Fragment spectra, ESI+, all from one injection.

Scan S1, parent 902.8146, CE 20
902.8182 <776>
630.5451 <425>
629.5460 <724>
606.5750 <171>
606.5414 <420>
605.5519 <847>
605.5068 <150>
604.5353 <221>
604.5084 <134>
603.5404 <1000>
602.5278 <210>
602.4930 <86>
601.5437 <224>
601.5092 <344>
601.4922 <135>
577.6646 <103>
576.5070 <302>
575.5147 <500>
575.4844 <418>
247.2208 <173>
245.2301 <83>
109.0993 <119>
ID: Composition C57H108NO6+; not identified further. Class: Glycerolipids. (p = 0.98). RT = 538 s.
Peak formulas, by exact mass: 576.5070 = C37H68O4+•; 577.6646 = C41H85+; 601.5092 = C38H67NO4+•; 602.5278 = C39H70O4+•; 604.5084 = C38H68O5+•; 605.5519 = C39H73O4+; 606.5414 = C38H72NO4+; 629.5460 = C41H73O4+; 630.5451 = C40H72NO4+; 902.8182 = C57H108NO6+ precursor

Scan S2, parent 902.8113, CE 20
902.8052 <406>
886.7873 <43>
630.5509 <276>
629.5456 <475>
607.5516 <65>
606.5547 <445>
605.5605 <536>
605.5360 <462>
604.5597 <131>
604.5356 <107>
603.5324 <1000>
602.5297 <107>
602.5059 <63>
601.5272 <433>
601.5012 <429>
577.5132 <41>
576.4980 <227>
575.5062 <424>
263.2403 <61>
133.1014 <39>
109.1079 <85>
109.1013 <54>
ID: Composition C57H108NO6+; not identified further. Class: Glycerolipids. (p = 0.94). RT = 539 s.
Peak formulas, by exact mass: 109.1013 = C8H13+; 575.5062 = C37H67O4+; 576.4980 = C36H66NO4+; 603.5324 = C39H71O4+; 605.5360 = C38H71NO4+•; 886.7873 = C56H104NO6+ loss of CH4

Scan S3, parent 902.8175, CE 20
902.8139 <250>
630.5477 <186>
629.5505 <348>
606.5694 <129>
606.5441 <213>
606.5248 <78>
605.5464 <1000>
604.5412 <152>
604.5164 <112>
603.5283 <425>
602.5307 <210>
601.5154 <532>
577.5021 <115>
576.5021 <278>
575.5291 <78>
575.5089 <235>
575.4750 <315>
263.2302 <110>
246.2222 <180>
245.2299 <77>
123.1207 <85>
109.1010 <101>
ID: Composition C57H108NO6+; not identified further. Class: Glycerolipids. (p = 0.98). RT = 540 s.
Peak formulas, by exact mass: 109.1010 = C8H13+; 246.2222 = C17H28N+; 576.5021 = C36H66NO4+; 577.5021 = C36H67NO4+•; 601.5154 = C39H69O4+; 602.5307 = C39H70O4+•; 604.5412 = C39H72O4+•; 605.5464 = C39H73O4+; 606.5441 = C38H72NO4+; 629.5505 = C41H73O4+; 630.5477 = C40H72NO4+; 902.8139 = C57H108NO6+ precursor

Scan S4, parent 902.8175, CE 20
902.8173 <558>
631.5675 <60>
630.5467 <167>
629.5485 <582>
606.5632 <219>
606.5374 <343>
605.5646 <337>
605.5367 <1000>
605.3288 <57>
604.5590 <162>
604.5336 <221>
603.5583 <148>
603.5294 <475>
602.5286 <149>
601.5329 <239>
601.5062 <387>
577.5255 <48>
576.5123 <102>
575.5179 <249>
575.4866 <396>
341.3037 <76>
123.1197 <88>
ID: Composition C57H108NO6+; not identified further. Class: Glycerolipids. (p = 0.96). RT = 540 s.
Peak formulas, by exact mass: 341.3037 = C21H41O3+; 575.4866 = C36H65NO4+•; 576.5123 = C37H68O4+•; 601.5062 = C38H67NO4+•; 602.5286 = C39H70O4+•; 603.5583 = C36H75O6+; 605.5367 = C38H71NO4+•; 629.5485 = C41H73O4+; 630.5467 = C40H72NO4+; 631.5675 = C41H75O4+; 902.8173 = C57H108NO6+ precursor

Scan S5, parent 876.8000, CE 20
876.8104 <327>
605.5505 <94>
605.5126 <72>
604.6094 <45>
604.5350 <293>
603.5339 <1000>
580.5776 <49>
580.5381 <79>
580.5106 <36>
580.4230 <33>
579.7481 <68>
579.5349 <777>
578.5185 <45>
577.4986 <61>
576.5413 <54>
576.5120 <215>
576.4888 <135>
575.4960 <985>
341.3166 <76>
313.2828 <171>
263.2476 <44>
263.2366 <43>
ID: Level 3: TG 52:2 | C55H102O6 | [M+NH4]+. Only the total of carbons and double bonds is known. RT = 540 s.
Peak formulas, by exact mass: 263.2366 = C18H31O+; 576.5120 = C37H68O4+•; 578.5185 = C36H68NO4+; 579.5349 = C37H71O4+; 603.5339 = C39H71O4+; 605.5126 = C38H69O5+; 605.5505 = C39H73O4+; 876.8104 = C55H106NO6+ precursor

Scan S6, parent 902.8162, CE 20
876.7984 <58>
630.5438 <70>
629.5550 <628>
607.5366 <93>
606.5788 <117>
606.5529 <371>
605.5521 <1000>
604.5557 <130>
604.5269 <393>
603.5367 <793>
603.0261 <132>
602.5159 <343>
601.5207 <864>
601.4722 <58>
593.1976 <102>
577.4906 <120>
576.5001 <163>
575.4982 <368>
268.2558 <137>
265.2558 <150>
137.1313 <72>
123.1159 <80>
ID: Composition C57H108NO6+; not identified further. Class: Glycerolipids. (p = 0.99). RT = 541 s.
Peak formulas, by exact mass: 123.1159 = C9H15+; 137.1313 = C10H17+; 601.5207 = C39H69O4+; 602.5159 = C38H68NO4+; 603.5367 = C39H71O4+; 604.5269 = C38H70NO4+; 604.5557 = C35H74NO6+; 605.5521 = C39H73O4+; 606.5788 = C39H76NO3+; 629.5550 = C41H73O4+; 630.5438 = C40H72NO4+; 876.7984 = C55H106NO6+ loss of C2H2

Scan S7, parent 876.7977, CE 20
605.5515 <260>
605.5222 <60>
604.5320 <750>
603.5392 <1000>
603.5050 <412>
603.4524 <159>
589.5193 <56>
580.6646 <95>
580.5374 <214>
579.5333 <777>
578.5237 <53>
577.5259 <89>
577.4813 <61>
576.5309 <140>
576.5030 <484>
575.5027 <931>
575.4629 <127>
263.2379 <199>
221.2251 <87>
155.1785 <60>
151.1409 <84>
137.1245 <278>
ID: Composition C55H106NO6+; not identified further. Class: Glycerolipids. (p = 1.00). RT = 541 s.
Peak formulas, by exact mass: 155.1785 = C11H23+; 221.2251 = C16H29+; 263.2379 = C18H31O+; 575.5027 = C37H67O4+; 576.5030 = C36H66NO4+; 576.5309 = C37H70NO3+; 577.4813 = C36H65O5+; 579.5333 = C37H71O4+; 589.5193 = C38H69O4+; 603.5392 = C39H71O4+; 604.5320 = C38H70NO4+; 605.5515 = C39H73O4+

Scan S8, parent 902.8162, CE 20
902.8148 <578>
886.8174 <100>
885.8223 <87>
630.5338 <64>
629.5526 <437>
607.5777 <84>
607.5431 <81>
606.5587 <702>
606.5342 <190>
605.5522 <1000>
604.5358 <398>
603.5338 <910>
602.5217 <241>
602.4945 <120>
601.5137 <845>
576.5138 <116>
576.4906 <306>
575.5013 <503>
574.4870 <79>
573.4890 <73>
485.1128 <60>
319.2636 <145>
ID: Lipid: TG 54:3 (C57H104O6, [M+NH4]+). Sum composition; the individual chains are not resolved. RT = 541 s.
Peak formulas, by exact mass: 319.2636 = C21H35O2+; 573.4890 = C37H65O4+; 574.4870 = C36H64NO4+; 575.5013 = C37H67O4+; 576.5138 = C37H68O4+•; 602.4945 = C38H66O5+•; 603.5338 = C39H71O4+; 605.5522 = C39H73O4+; 629.5526 = C41H73O4+; 902.8148 = C57H108NO6+ precursor

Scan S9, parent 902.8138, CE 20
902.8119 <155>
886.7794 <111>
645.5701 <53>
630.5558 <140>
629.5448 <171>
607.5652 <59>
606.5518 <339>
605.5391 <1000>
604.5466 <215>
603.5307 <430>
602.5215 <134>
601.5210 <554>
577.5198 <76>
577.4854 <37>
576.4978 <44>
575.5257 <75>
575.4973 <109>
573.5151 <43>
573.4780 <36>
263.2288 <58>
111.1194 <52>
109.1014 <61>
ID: Composition C57H108NO6+; not identified further. Class: Glycerolipids. (p = 0.97). RT = 541 s.
Peak formulas, by exact mass: 109.1014 = C8H13+; 575.5257 = C34H71O6+; 577.5198 = C37H69O4+; 601.5210 = C39H69O4+; 603.5307 = C39H71O4+; 604.5466 = C35H74NO6+; 605.5391 = C38H71NO4+•; 607.5652 = C39H75O4+; 630.5558 = C41H74O4+•; 886.7794 = C56H104NO6+ loss of CH4; 902.8119 = C57H108NO6+ precursor

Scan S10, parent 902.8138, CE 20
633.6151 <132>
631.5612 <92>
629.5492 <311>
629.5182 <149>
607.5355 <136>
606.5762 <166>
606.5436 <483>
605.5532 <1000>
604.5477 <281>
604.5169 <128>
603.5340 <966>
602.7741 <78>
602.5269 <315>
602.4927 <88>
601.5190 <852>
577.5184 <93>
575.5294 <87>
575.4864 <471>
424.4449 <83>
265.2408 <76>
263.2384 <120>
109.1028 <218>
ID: Composition C57H108NO6+; not identified further. Class: Glycerolipids. (p = 0.99). RT = 542 s.
Peak formulas, by exact mass: 263.2384 = C18H31O+; 577.5184 = C37H69O4+; 601.5190 = C39H69O4+; 602.5269 = C39H70O4+•; 603.5340 = C39H71O4+; 604.5477 = C35H74NO6+; 605.5532 = C39H73O4+; 606.5436 = C38H72NO4+; 629.5492 = C41H73O4+; 633.6151 = C42H81O3+

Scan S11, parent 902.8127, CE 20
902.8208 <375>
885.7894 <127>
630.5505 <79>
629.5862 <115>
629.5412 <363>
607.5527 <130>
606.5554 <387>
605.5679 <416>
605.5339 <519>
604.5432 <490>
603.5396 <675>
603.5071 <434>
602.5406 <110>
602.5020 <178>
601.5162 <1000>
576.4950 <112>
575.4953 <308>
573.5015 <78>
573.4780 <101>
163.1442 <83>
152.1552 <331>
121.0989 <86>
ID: Composition C57H108NO6+; not identified further. Class: Glycerolipids. (p = 0.95). RT = 542 s.
Peak formulas, by exact mass: 573.4780 = C36H63NO4+•; 576.4950 = C36H66NO4+; 601.5162 = C39H69O4+; 604.5432 = C39H72O4+•; 605.5339 = C38H71NO4+•; 629.5412 = C40H71NO4+•; 629.5862 = C42H77O3+; 630.5505 = C40H72NO4+; 885.7894 = C57H105O6+ loss of NH3; 902.8208 = C57H108NO6+ precursor

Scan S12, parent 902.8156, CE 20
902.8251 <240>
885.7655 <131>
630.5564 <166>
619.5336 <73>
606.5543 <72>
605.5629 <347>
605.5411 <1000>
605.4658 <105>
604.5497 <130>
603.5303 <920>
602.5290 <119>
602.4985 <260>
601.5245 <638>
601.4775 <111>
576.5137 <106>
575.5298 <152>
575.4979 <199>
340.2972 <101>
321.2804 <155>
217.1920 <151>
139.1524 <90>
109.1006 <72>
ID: Composition C57H108NO6+; not identified further. Class: Glycerolipids. (p = 0.99). RT = 543 s.
Peak formulas, by exact mass: 109.1006 = C8H13+; 321.2804 = C21H37O2+; 575.5298 = C37H69NO3+•; 576.5137 = C37H68O4+•; 603.5303 = C39H71O4+; 604.5497 = C35H74NO6+; 605.5411 = C38H71NO4+•; 619.5336 = C39H71O5+; 630.5564 = C41H74O4+•; 902.8251 = C57H108NO6+ precursor

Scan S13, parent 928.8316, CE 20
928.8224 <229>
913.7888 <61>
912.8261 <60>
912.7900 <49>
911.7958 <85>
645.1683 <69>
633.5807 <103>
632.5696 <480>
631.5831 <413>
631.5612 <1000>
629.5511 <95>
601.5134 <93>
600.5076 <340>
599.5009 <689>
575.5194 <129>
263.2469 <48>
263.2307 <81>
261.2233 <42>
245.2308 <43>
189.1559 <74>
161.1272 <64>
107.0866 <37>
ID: [M+NH4]+ of TG 56:4, C59H106O6 (rule-based lipid annotation). Only the total of carbons and double bonds is known. RT = 546 s.
Peak formulas, by exact mass: 261.2233 = C18H29O+; 599.5009 = C39H67O4+; 600.5076 = C39H68O4+•; 629.5511 = C41H73O4+; 631.5831 = C38H79O6+; 632.5696 = C41H76O4+•; 633.5807 = C41H77O4+; 928.8224 = C59H110NO6+ precursor

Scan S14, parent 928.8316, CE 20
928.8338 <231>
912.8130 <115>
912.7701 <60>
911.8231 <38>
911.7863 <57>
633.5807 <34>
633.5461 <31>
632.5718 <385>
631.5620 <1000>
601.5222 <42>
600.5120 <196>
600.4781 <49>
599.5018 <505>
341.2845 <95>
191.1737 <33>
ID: [M+NH4]+ of TG 56:4, C59H106O6 (rule-based lipid annotation). Only the total of carbons and double bonds is known. RT = 546 s.
Peak formulas, by exact mass: 341.2845 = C24H37O+; 599.5018 = C39H67O4+; 600.5120 = C39H68O4+•; 601.5222 = C39H69O4+; 631.5620 = C41H75O4+; 632.5718 = C41H76O4+•; 912.8130 = C59H108O6+•; 928.8338 = C59H110NO6+ precursor

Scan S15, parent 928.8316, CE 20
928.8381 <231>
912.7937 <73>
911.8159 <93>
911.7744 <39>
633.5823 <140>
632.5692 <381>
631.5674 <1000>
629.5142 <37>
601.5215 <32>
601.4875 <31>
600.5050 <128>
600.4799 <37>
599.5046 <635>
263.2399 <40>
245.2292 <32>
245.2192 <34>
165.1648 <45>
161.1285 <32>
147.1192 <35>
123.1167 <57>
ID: triacylglycerol; TG 56:4; C59H106O6; [M+NH4]+. Sum composition; the individual chains are not resolved. RT = 546 s.
Peak formulas, by exact mass: 123.1167 = C9H15+; 165.1648 = C12H21+; 599.5046 = C39H67O4+; 631.5674 = C41H75O4+; 633.5823 = C41H77O4+; 928.8381 = C59H110NO6+ precursor

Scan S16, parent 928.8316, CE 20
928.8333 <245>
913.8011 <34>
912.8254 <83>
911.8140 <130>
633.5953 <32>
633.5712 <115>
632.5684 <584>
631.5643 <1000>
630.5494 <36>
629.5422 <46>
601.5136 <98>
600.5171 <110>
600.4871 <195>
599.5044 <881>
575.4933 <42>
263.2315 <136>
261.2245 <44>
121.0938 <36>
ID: Level 3: TG 56:4 | C59H106O6 | [M+NH4]+. Sum composition; the individual chains are not resolved. RT = 547 s.
Peak formulas, by exact mass: 599.5044 = C39H67O4+; 600.5171 = C35H70NO6+; 631.5643 = C41H75O4+; 928.8333 = C59H110NO6+ precursor

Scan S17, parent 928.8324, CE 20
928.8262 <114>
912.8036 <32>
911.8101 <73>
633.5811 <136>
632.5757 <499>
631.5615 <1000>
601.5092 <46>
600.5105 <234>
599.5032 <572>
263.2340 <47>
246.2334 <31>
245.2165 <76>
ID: Lipid: TG 56:4 (C59H106O6, [M+NH4]+). Only the total of carbons and double bonds is known. RT = 547 s.
Peak formulas, by exact mass: 599.5032 = C39H67O4+; 600.5105 = C39H68O4+•; 631.5615 = C41H75O4+; 632.5757 = C41H76O4+•; 911.8101 = C59H107O6+ loss of NH3; 928.8262 = C59H110NO6+ precursor

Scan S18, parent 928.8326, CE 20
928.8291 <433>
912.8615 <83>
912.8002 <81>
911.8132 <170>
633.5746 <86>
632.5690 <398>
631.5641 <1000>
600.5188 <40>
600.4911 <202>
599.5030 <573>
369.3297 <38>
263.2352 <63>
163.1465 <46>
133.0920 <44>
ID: Lipid: TG 56:4 (C59H106O6, [M+NH4]+). Sum composition; the individual chains are not resolved. RT = 548 s.
Peak formulas, by exact mass: 263.2352 = C18H31O+; 599.5030 = C39H67O4+; 600.5188 = C35H70NO6+; 631.5641 = C41H75O4+; 911.8132 = C59H107O6+ loss of NH3; 912.8002 = C58H106NO6+ loss of CH4; 928.8291 = C59H110NO6+ precursor

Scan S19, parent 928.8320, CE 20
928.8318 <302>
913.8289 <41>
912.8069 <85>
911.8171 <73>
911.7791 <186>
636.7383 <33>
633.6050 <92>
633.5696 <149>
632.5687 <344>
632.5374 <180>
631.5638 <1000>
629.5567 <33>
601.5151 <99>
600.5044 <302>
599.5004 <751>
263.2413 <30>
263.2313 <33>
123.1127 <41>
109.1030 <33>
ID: [M+NH4]+ of TG 56:4, C59H106O6 (rule-based lipid annotation). RT = 549 s.
Peak formulas, by exact mass: 599.5004 = C39H67O4+; 601.5151 = C39H69O4+; 631.5638 = C41H75O4+; 632.5374 = C40H72O5+•; 912.8069 = C58H106NO6+ loss of CH4; 928.8318 = C59H110NO6+ precursor

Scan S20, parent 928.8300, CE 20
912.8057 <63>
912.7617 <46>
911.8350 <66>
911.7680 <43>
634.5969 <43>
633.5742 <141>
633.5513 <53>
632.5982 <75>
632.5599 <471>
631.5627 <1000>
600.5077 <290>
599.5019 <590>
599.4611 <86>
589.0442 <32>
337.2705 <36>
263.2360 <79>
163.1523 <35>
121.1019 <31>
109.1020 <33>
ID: Composition C59H110NO6+; not identified further. Class: Glycerolipids. (p = 0.98). RT = 549 s.
Peak formulas, by exact mass: 263.2360 = C18H31O+; 599.5019 = C39H67O4+; 631.5627 = C41H75O4+; 632.5599 = C40H74NO4+; 632.5982 = C41H78NO3+; 912.8057 = C58H106NO6+ loss of CH4

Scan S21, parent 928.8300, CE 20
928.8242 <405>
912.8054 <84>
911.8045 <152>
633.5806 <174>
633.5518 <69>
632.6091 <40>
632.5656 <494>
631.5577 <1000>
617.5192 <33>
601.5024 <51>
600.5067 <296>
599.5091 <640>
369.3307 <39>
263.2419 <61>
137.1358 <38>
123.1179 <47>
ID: Composition C59H110NO6+; not identified further. Class: Glycerolipids. (p = 0.98). RT = 549 s.
Peak formulas, by exact mass: 123.1179 = C9H15+; 631.5577 = C40H73NO4+•; 632.5656 = C40H74NO4+; 633.5806 = C41H77O4+; 911.8045 = C59H107O6+ loss of NH3; 912.8054 = C58H106NO6+ loss of CH4; 928.8242 = C59H110NO6+ precursor

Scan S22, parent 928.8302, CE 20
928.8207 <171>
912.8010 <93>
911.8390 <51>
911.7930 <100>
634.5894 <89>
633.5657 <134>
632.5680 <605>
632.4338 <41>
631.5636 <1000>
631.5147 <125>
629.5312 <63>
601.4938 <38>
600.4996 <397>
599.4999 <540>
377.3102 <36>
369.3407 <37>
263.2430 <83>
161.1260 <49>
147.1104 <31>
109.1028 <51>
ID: Composition C59H110NO6+; not identified further. Class: Glycerolipids. (p = 0.98). RT = 550 s.
Peak formulas, by exact mass: 599.4999 = C39H67O4+; 600.4996 = C38H66NO4+; 631.5147 = C39H69NO5+•; 631.5636 = C41H75O4+; 912.8010 = C58H106NO6+ loss of CH4

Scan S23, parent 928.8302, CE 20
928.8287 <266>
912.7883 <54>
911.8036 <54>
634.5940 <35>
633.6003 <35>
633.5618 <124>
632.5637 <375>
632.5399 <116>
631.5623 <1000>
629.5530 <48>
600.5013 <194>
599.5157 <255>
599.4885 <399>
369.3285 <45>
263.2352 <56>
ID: Composition C59H110NO6+; not identified further. Class: Glycerolipids. (p = 0.96). RT = 550 s.
Peak formulas, by exact mass: 263.2352 = C18H31O+; 599.4885 = C38H65NO4+•; 600.5013 = C38H66NO4+; 629.5530 = C41H73O4+; 631.5623 = C41H75O4+; 632.5399 = C40H72O5+•; 911.8036 = C59H107O6+ loss of NH3; 928.8287 = C59H110NO6+ precursor

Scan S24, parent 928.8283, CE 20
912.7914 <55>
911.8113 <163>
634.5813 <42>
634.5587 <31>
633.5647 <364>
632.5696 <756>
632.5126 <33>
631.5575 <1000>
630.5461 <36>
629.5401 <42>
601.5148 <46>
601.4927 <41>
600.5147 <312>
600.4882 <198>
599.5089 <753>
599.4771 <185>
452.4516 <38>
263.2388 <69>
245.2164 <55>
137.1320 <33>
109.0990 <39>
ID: Composition C59H110NO6+; not identified further. Class: Glycerolipids. (p = 0.98). RT = 550 s.
Peak formulas, by exact mass: 263.2388 = C18H31O+; 601.5148 = C39H69O4+; 631.5575 = C40H73NO4+•; 632.5696 = C41H76O4+•; 633.5647 = C40H75NO4+•; 634.5813 = C40H76NO4+; 911.8113 = C59H107O6+ loss of NH3

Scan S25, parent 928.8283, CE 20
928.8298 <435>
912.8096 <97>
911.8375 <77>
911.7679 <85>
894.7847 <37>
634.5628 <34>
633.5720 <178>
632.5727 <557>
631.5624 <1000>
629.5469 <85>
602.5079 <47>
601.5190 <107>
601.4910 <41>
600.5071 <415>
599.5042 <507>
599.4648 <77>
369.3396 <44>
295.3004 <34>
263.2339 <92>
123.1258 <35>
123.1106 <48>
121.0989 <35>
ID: triacylglycerol; TG 56:4; C59H106O6; [M+NH4]+. RT = 550 s.
Peak formulas, by exact mass: 599.5042 = C39H67O4+; 600.5071 = C39H68O4+•; 601.5190 = C39H69O4+; 629.5469 = C41H73O4+; 631.5624 = C41H75O4+; 632.5727 = C41H76O4+•; 633.5720 = C40H75NO4+•; 928.8298 = C59H110NO6+ precursor

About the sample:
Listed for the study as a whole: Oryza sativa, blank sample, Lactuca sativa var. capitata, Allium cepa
MS platform: Waters Xevo G2 Q-Tof
Sample: tissue: rhizome; organism: Allium sativum
Study: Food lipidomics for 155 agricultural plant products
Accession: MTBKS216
